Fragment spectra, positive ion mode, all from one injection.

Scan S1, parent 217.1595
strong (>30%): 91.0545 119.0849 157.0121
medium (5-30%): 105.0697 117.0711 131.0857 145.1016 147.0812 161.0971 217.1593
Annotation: Ion formula C15H21O+; adduct and structure open. Retention 2.7 min.

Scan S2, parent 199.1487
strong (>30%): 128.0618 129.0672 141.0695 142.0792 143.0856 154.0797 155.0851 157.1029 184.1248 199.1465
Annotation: Ion formula C15H19+; adduct and structure open. Retention 2.6 min.

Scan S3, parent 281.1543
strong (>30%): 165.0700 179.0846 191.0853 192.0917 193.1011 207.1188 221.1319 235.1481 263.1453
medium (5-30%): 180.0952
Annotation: Ion formula C19H21O2+; adduct and structure open. Retention 2.9 min.

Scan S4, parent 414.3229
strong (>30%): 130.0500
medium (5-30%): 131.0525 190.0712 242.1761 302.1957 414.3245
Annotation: C23H44NO5+; most likely C23H43NO5 as [M+H]+. No structure assigned. Retention 4.9 min.

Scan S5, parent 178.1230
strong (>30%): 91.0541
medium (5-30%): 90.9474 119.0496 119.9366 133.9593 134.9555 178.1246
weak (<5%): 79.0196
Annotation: Ion formula C11H16NO+; adduct and structure open. Retention 7.8 min.

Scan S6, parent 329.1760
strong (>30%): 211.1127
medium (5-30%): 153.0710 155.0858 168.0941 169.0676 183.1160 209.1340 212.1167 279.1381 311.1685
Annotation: Ion formula C20H25O4+; adduct and structure open. Retention 3.6 min.

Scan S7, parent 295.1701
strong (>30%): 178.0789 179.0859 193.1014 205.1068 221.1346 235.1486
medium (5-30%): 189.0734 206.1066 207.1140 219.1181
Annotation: Ion formula C20H23O2+; adduct and structure open. Retention 3.4 min.

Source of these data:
Mass spectrometer: Maxis II HD Bruker q-TOF
Run details: run type: standard
Project: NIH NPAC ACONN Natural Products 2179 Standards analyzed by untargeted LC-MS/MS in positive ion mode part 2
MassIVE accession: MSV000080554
